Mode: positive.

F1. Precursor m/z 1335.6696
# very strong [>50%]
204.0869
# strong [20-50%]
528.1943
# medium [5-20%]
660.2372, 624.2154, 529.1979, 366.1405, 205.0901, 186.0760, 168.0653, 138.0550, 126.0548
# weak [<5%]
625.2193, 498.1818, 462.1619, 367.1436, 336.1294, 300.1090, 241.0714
Putatively Sarasinoside H2/I2 (C63H102N2O28, [M+H]+): O1C(CO)C(O)C(O)C(NC(C)=O)C1OC1COC(OC2CCC3(C)C(CCC4=C5C(OC)CC(C(C)CC(=O)C=C(C)C)C5(C)CCC43O)C2(C)C)C(OC2OC(COC3OC(CO)C(O)C(O)C3OC3OC(CO)C(O)C(O)C3O)C(O)C(O)C2NC(C)=O)C1O No standard was run, so an isomer is possible. Class: Lipids and lipid-like molecules / Steroids and steroid derivatives. RT = 437 s.
Fragment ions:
m/z 126.0548 C6H8NO2+
m/z 138.0550 C7H8NO2+
m/z 168.0653 C8H10NO3+
m/z 186.0760 C8H12NO4+
m/z 204.0869 C8H14NO5+
m/z 241.0714 C11H13O6+
m/z 300.1090 C13H18NO7+
m/z 336.1294 C13H22NO9+
m/z 366.1405 C14H24NO10+
m/z 462.1619 C19H28NO12+
m/z 498.1818 C19H32NO14+

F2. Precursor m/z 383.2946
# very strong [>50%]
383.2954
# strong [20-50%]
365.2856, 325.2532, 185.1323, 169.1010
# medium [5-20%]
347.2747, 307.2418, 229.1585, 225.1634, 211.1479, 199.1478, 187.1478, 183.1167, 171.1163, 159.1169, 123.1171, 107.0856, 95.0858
Composition C26H39O2+; not identified further. Confidence 1.00. RT = 457 s.
Fragment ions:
m/z 95.0858 C7H11+
m/z 107.0856 C8H11+
m/z 123.1171 C9H15+
m/z 159.1169 C12H15+
m/z 169.1010 C13H13+
m/z 171.1163 C13H15+
m/z 183.1167 C14H15+
m/z 185.1323 C14H17+
m/z 187.1478 C14H19+
m/z 199.1478 C15H19+
m/z 211.1479 C16H19+
m/z 225.1634 C17H21+
m/z 229.1585 C16H21O+
m/z 307.2418 C23H31+ (C3H8O2 lost)
m/z 325.2532 C23H33O+ (C3H6O lost)
m/z 347.2747 C26H35+ (2 H2O lost)
m/z 365.2856 C26H37O+ (H2O lost)
m/z 383.2954 C26H39O2+ precursor

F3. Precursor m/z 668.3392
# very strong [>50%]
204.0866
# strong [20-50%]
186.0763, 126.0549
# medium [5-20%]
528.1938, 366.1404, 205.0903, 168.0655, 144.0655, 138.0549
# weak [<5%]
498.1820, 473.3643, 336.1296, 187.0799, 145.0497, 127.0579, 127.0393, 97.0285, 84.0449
Unassigned. RT = 448 s

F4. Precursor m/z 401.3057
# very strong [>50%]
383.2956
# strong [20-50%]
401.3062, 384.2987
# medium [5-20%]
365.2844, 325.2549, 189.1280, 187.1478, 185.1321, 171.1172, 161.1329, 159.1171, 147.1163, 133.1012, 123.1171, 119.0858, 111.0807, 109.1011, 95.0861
Ion C26H41O3+, likely [M+H]+ of C26H40O3; structure open. Confidence 0.76. RT = 441 s.
Ranked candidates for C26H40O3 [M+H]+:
Inecalcitol, CC(CC#CC(C)(C)O)C1CCC2C(=CC=C3CC(O)CC(O)C3)CCCC21C, p=16%
CC1(C)C(O)CCC23CC24CCC2(C)C5CCC(C=O)OC5CC2(C)C4CCC13, p=7%
CC(=O)C12CCCCC1CC1C3CC(C)C4(O)CC(=O)CCC4(C)C3CCC12C, p=3%
other, p=74%
Fragment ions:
m/z 95.0861 C7H11+
m/z 109.1011 C8H13+
m/z 111.0807 C7H11O+
m/z 119.0858 C9H11+
m/z 123.1171 C9H15+
m/z 133.1012 C10H13+
m/z 147.1163 C11H15+
m/z 159.1171 C12H15+
m/z 161.1329 C12H17+
m/z 171.1172 C13H15+
m/z 185.1321 C14H17+
m/z 187.1478 C14H19+
m/z 189.1280 C13H17O+
m/z 365.2844 C26H37O+ (2 H2O lost)
m/z 383.2956 C26H39O2+ (H2O lost)
m/z 401.3062 C26H41O3+ precursor

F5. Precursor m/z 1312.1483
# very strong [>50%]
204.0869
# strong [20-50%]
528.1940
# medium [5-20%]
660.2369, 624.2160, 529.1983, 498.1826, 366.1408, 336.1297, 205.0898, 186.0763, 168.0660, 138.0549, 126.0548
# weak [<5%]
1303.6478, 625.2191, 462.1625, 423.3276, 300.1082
Unknown. RT = 436 s

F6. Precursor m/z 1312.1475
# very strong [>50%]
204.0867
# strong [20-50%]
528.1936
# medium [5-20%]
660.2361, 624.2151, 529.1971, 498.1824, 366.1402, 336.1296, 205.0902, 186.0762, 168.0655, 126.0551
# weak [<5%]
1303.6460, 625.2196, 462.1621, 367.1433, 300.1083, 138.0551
Unknown. RT = 437 s

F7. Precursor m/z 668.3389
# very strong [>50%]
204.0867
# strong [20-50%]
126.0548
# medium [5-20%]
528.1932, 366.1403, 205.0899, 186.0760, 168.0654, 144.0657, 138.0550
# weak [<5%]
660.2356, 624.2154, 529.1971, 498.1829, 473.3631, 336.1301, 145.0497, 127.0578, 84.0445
Unknown. RT = 447 s

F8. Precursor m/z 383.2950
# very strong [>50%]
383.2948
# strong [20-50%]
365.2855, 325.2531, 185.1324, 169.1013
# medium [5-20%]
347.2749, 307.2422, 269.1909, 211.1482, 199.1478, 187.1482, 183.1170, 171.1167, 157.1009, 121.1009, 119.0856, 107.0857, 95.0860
Composition C26H39O2+; not identified further. Confidence 1.00. RT = 454 s.
Fragment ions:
m/z 95.0860 C7H11+
m/z 107.0857 C8H11+
m/z 119.0856 C9H11+
m/z 121.1009 C9H13+
m/z 157.1009 C12H13+
m/z 169.1013 C13H13+
m/z 171.1167 C13H15+
m/z 183.1170 C14H15+
m/z 185.1324 C14H17+
m/z 187.1482 C14H19+
m/z 199.1478 C15H19+
m/z 211.1482 C16H19+
m/z 269.1909 C19H25O+
m/z 307.2422 C23H31+ (C3H8O2 lost)
m/z 325.2531 C23H33O+ (C3H6O lost)
m/z 347.2749 C26H35+ (2 H2O lost)
m/z 365.2855 C26H37O+ (H2O lost)
m/z 383.2948 C26H39O2+ precursor

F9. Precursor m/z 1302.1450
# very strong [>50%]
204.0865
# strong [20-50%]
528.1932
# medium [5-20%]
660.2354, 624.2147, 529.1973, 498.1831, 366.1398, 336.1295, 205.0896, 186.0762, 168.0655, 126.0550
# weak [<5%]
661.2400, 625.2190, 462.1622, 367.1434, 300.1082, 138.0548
No confident match or formula. RT = 461 s

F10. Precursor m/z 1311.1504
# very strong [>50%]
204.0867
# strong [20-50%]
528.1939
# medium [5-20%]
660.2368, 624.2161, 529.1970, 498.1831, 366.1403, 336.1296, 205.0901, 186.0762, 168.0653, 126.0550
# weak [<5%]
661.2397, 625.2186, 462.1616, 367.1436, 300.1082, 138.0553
Not annotated. RT = 445 s

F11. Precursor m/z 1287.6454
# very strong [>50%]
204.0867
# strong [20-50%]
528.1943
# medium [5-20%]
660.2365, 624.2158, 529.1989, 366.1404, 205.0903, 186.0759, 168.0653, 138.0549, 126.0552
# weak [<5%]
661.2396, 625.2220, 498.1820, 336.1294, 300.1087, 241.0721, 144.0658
Composition C62H99N2O26+; not identified further. Class: Steroids and steroid derivatives. Confidence 0.98. RT = 455 s.
Fragment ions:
m/z 126.0552 C6H8NO2+
m/z 138.0549 C7H8NO2+
m/z 168.0653 C8H10NO3+
m/z 186.0759 C8H12NO4+
m/z 204.0867 C8H14NO5+
m/z 300.1087 C13H18NO7+
m/z 366.1404 C14H24NO10+

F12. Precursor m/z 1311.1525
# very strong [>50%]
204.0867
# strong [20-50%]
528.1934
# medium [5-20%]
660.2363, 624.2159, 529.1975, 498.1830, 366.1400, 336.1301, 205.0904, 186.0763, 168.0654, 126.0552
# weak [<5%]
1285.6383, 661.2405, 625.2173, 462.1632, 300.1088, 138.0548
Not annotated. RT = 447 s

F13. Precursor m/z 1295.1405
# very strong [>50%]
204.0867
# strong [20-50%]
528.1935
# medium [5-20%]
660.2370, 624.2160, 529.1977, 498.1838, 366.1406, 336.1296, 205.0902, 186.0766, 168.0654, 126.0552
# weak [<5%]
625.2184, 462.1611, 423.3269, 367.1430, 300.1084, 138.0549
No confident match or formula. RT = 437 s

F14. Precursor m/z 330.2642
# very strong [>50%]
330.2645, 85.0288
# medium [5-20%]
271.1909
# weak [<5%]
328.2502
Composition C18H36NO4+; not identified further. Class: Fatty Acyls. Confidence 1.00. RT = 468 s.
Fragment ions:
m/z 85.0288 C4H5O2+
m/z 271.1909 C15H27O4+ (C3H9N lost)
m/z 330.2645 C18H36NO4+ precursor

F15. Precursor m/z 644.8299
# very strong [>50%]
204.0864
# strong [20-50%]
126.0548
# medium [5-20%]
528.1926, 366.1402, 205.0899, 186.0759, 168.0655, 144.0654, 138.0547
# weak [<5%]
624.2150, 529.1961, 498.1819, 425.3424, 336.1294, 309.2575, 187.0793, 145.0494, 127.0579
No annotation. RT = 471 s

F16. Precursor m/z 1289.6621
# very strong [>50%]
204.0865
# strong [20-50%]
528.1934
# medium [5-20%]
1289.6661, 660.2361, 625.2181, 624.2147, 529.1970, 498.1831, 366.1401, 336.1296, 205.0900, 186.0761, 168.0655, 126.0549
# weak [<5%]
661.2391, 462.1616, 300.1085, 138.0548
C62H100N2O26, seen as [M+H]+. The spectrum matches Sarasinoside A1, CC12CCC3=C(CCC4C3(C)CCC(OC3OCC(OC5OC(CO)C(O)C(O)C5NC(C)=O)C(O)C3OC3OC(COC5OC(CO)C(O)C(O)C5OC5OC(CO)C(O)C(O)C5O)C(O)C(O)C3NC(C)=O)C4(C)C)C1CCC2C(C)CC(=O)C=C(C)C (MSI level 2). A positional isomer or stereoisomer could give the same spectrum. Compound class: Lipids and lipid-like molecules > Prenol lipids. RT = 479 s.
Fragment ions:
m/z 126.0549 C6H8NO2+
m/z 138.0548 C7H8NO2+
m/z 168.0655 C8H10NO3+
m/z 186.0761 C8H12NO4+
m/z 204.0865 C8H14NO5+
m/z 300.1085 C13H18NO7+
m/z 336.1296 C13H22NO9+
m/z 366.1401 C14H24NO10+
m/z 462.1616 C19H28NO12+
m/z 1289.6661 C62H101N2O26+ precursor

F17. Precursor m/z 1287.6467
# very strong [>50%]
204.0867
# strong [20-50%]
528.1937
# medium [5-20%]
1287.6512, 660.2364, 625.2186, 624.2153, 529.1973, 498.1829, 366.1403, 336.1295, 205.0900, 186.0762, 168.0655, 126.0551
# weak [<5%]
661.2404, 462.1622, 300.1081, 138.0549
Composition C62H99N2O26+; not identified further. Class: Steroids and steroid derivatives. Confidence 0.98. RT = 467 s.
Fragment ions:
m/z 126.0551 C6H8NO2+
m/z 138.0549 C7H8NO2+
m/z 168.0655 C8H10NO3+
m/z 186.0762 C8H12NO4+
m/z 204.0867 C8H14NO5+
m/z 300.1081 C13H18NO7+
m/z 336.1295 C13H22NO9+
m/z 366.1403 C14H24NO10+
m/z 462.1622 C19H28NO12+
m/z 1287.6512 C62H99N2O26+ precursor

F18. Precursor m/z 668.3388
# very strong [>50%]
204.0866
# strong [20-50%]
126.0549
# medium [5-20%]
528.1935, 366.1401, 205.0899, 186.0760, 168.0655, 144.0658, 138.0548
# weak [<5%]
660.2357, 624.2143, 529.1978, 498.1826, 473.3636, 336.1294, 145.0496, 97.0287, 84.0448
Not annotated. RT = 445 s

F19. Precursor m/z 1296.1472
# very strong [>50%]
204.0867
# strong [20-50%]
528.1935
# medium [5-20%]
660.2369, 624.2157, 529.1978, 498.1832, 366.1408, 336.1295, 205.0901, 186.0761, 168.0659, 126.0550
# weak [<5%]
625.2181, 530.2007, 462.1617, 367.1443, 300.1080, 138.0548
No annotation. RT = 466 s

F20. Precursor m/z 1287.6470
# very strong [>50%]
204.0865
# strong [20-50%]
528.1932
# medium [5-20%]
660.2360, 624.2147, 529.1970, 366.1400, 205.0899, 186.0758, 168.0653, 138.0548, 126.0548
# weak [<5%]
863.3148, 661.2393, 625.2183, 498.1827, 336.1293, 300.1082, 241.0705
Composition C62H99N2O26+; not identified further. Class: Steroids and steroid derivatives. Confidence 0.98. RT = 478 s.
Fragment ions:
m/z 126.0548 C6H8NO2+
m/z 138.0548 C7H8NO2+
m/z 168.0653 C8H10NO3+
m/z 186.0758 C8H12NO4+
m/z 204.0865 C8H14NO5+
m/z 366.1400 C14H24NO10+

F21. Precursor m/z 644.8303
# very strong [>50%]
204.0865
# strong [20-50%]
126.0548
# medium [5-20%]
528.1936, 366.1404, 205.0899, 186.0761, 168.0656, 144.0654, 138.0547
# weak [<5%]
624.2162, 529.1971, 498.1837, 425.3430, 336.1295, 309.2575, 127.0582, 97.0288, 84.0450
No confident match or formula. RT = 469 s

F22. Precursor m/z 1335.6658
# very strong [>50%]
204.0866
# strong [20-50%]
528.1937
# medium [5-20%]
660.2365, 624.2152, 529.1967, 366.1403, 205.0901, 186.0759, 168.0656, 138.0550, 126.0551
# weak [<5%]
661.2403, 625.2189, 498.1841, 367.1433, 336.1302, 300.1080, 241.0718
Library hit: Sarasinoside H2/I2; C63H102N2O28; [M+H]+; COC1CC(C(C)CC(=O)C=C(C)C)C2(C)CCC3(O)C(=C12)CCC1C(C)(C)C(OC2OCC(OC4OC(CO)C(O)C(O)C4NC(C)=O)C(O)C2OC2OC(COC4OC(CO)C(O)C(O)C4OC4OC(CO)C(O)C(O)C4O)C(O)C(O)C2NC(C)=O)CCC13C. Regioisomers cannot be ruled out by MS2. Class: Steroids and steroid derivatives. RT = 435 s.
Fragment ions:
m/z 126.0551 C6H8NO2+
m/z 138.0550 C7H8NO2+
m/z 168.0656 C8H10NO3+
m/z 186.0759 C8H12NO4+
m/z 204.0866 C8H14NO5+
m/z 241.0718 C11H13O6+
m/z 300.1080 C13H18NO7+
m/z 336.1302 C13H22NO9+
m/z 366.1403 C14H24NO10+

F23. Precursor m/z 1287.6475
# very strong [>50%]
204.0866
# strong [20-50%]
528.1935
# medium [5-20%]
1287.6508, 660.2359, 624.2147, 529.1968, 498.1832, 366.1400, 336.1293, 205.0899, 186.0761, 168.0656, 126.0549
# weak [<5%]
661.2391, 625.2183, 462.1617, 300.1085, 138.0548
Composition C62H99N2O26+; not identified further. Class: Steroids and steroid derivatives. Confidence 0.98. RT = 469 s.
Fragment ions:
m/z 126.0549 C6H8NO2+
m/z 138.0548 C7H8NO2+
m/z 168.0656 C8H10NO3+
m/z 186.0761 C8H12NO4+
m/z 204.0866 C8H14NO5+
m/z 336.1293 C13H22NO9+
m/z 366.1400 C14H24NO10+
m/z 462.1617 C19H28NO12+
m/z 1287.6508 C62H99N2O26+ precursor

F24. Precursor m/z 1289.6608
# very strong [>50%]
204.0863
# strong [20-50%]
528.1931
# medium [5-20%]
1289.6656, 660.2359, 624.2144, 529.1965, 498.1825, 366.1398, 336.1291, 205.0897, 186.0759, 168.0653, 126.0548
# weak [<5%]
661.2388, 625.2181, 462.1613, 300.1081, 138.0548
Sarasinoside A1, C62H100N2O26, [M+H]+, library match (level 2). SMILES CC(=O)NC1C(OC2COC(OC3CCC4(C)C5=C(CCC4C3(C)C)C3CCC(C(C)CC(=O)C=C(C)C)C3(C)CC5)C(OC3OC(COC4OC(CO)C(O)C(O)C4OC4OC(CO)C(O)C(O)C4O)C(O)C(O)C3NC(C)=O)C2O)OC(CO)C(O)C1O Regioisomers cannot be ruled out by MS2. Compound class: Prenol lipids. RT = 477 s.
Fragment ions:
m/z 126.0548 C6H8NO2+
m/z 138.0548 C7H8NO2+
m/z 168.0653 C8H10NO3+
m/z 186.0759 C8H12NO4+
m/z 204.0863 C8H14NO5+
m/z 300.1081 C13H18NO7+
m/z 336.1291 C13H22NO9+
m/z 366.1398 C14H24NO10+
m/z 462.1613 C19H28NO12+
m/z 1289.6656 C62H101N2O26+ precursor

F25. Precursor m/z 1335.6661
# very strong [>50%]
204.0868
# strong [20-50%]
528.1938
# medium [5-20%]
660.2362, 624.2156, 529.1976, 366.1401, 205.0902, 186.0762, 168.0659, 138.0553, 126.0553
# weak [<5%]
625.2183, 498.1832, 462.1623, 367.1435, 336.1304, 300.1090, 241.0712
Sarasinoside H2/I2, C63H102N2O28, [M+H]+, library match (level 2). SMILES COC1CC(C(C)CC(=O)C=C(C)C)C2(C)CCC3(O)C(=C12)CCC1C(C)(C)C(OC2OCC(OC4OC(CO)C(O)C(O)C4NC(C)=O)C(O)C2OC2OC(COC4OC(CO)C(O)C(O)C4OC4OC(CO)C(O)C(O)C4O)C(O)C(O)C2NC(C)=O)CCC13C Isomers are not excluded. Class: Lipids and lipid-like molecules > Steroids and steroid derivatives. RT = 434 s.
Fragment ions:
m/z 126.0553 C6H8NO2+
m/z 138.0553 C7H8NO2+
m/z 168.0659 C8H10NO3+
m/z 186.0762 C8H12NO4+
m/z 204.0868 C8H14NO5+
m/z 241.0712 C11H13O6+
m/z 300.1090 C13H18NO7+
m/z 336.1304 C13H22NO9+
m/z 366.1401 C14H24NO10+
m/z 462.1623 C19H28NO12+

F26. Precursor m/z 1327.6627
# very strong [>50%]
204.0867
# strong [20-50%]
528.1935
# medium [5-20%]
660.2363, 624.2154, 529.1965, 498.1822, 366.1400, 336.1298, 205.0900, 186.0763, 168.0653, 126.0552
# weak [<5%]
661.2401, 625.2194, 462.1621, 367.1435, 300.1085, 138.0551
No annotation. RT = 448 s

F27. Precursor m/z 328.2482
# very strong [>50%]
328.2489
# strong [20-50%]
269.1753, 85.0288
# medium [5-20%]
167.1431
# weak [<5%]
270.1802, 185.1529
Composition C18H34NO4+; not identified further. Class: Fatty Acyls. Confidence 1.00. RT = 450 s.
Fragment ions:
m/z 85.0288 C4H5O2+
m/z 167.1431 C11H19O+
m/z 185.1529 C11H21O2+
m/z 269.1753 C15H25O4+ (C3H9N lost)
m/z 328.2489 C18H34NO4+ precursor

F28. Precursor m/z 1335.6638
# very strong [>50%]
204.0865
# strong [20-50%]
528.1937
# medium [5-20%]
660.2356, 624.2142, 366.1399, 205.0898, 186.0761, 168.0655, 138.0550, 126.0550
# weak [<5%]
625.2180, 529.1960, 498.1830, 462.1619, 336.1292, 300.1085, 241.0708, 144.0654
Putatively Sarasinoside H2/I2 (C63H102N2O28, [M+H]+): COC1CC(C(C)CC(=O)C=C(C)C)C2(C)CCC3(O)C(=C12)CCC1C(C)(C)C(OC2OCC(OC4OC(CO)C(O)C(O)C4NC(C)=O)C(O)C2OC2OC(COC4OC(CO)C(O)C(O)C4OC4OC(CO)C(O)C(O)C4O)C(O)C(O)C2NC(C)=O)CCC13C Isomers are not excluded. Compound class: Lipids and lipid-like molecules / Steroids and steroid derivatives. RT = 439 s.
Fragment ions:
m/z 126.0550 C6H8NO2+
m/z 138.0550 C7H8NO2+
m/z 144.0654 C6H10NO3+
m/z 168.0655 C8H10NO3+
m/z 186.0761 C8H12NO4+
m/z 204.0865 C8H14NO5+
m/z 241.0708 C11H13O6+
m/z 300.1085 C13H18NO7+
m/z 336.1292 C13H22NO9+
m/z 366.1399 C14H24NO10+
m/z 462.1619 C19H28NO12+

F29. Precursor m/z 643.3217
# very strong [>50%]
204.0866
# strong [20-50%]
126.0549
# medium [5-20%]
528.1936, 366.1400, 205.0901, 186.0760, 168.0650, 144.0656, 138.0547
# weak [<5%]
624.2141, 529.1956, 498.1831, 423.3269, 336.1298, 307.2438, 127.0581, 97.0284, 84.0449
Unknown. RT = 457 s

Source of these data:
Species: Melophlus (sponge)
Preparation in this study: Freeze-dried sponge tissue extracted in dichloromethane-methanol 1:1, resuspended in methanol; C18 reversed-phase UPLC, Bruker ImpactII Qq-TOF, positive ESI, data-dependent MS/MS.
Setting: Guam
Material: frozen sponge tissue
Method: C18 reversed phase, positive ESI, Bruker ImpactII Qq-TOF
Extract: dichloromethane-methanol (1:1)
Dataset: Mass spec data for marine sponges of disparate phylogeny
Tags: Marine sponge, Natural products
